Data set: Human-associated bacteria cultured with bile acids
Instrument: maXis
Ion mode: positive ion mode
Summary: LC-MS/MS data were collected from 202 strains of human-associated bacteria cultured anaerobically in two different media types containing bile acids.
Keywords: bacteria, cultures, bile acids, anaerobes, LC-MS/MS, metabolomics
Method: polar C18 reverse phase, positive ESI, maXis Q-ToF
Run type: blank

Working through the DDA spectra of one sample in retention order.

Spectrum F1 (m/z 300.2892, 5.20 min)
very strong (>60%): [282.2798 [C18H36NO+ loss of H2O]]
medium (5-25%): [81.0712 / 86.0566 / 95.0807 / 99.0412 / 100.0748 [C5H10NO+] / 104.0282 / 106.0861 [C4H12NO2+ loss of C14H26] / 127.0422 / 135.1165 [C10H15+ loss of C8H23NO2] / 137.0948 / 145.1250 / 160.9187 / 175.0638 / 177.0376 / 182.1144 / 188.9748 / 192.0349 / 194.9420 / 204.9328 / 205.0733 / 211.9131 / 229.9182 / 229.9923 / 239.1439 / 240.2670 / 254.2747 / 260.1664 / 283.2841 / 284.2973 / 298.3004 / 300.2898 [C18H38NO2+ (precursor)]]
weak (<5%): [82.9451 / 282.2212 / 282.7200]
Identity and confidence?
Ion C18H38NO2+, likely [M+H]+ of C18H37NO2; structure open. Confidence 0.91.

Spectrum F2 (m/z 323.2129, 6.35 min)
very strong (>60%): [91.0543 [C7H7+]]
medium (5-25%): [125.0985 / 174.0939 / 181.0970 / 190.1587 [C13H20N+ loss of C8H7NO] / 195.0604 / 197.0456 / 198.1275 [C14H16N+ loss of C7H11NO] / 199.1340 / 211.0234 / 214.2582 / 215.0316 / 220.9723 / 253.2084 / 266.2884 / 286.2397 / 290.8862 / 321.2341 / 323.2138 [C21H27N2O+ (precursor)]]
weak (<5%): [283.1711]
What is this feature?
Ion C21H27N2O+, likely [M+H]+ of C21H26N2O; structure open. Confidence 0.90.
Ranked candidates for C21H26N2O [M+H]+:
CCC(=O)N(c1ccccc1)C1CCN(Cc2ccccc2)CC1: 0.21
other: 0.79

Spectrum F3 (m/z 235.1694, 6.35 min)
very strong (>60%): [179.1063 [C11H15O2+ loss of C4H8] / 235.1691 [C15H23O2+ (precursor)]]
medium (5-25%): [107.0868 / 118.9694 / 123.0480 / 144.9860 / 154.9906 / 163.0749 [C10H11O2+ loss of C5H12] / 165.1623 / 171.9783 / 181.1097 / 205.0844 / 210.9418 / 218.0157 / 233.1493]
Best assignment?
Ion C15H23O2+, likely [M+H]+ of C15H22O2; structure open. Confidence 0.95.

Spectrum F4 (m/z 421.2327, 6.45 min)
very strong (>60%): [146.9821 [C2H5NaO4P+] / 321.1418 [C12H27NaO6P+ loss of C6H12O] / 421.2328 [C18H39NaO7P+ (precursor)]]
medium (5-25%): [203.0450 [C6H13NaO4P+] / 221.0570 / 322.1489]
weak (<5%): [96.0394 / 132.9897 / 134.9589 / 141.0859 / 147.1163 / 149.0238 / 164.9940 / 169.0098 / 169.0918 / 184.0714 / 193.0841 / 195.9554 / 202.0836 / 208.9771 / 218.9742 / 222.0578 / 223.1039 / 241.1524 / 267.1990 / 293.1040 / 305.1731 / 323.1504 / 347.2612 / 375.1912 / 376.2922 / 401.2701 / 419.2364 / 419.2745 / 419.3116]
What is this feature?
Ion C18H39NaO7P+, likely [M+Na]+ of C18H39O7P; structure open. Confidence 0.96.
Ranked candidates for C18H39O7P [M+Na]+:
Tri(butoxyethyl)phosphate, CCCCOCCOP(=O)(OCCOCCCC)OCCOCCCC: 0.17
other: 0.83
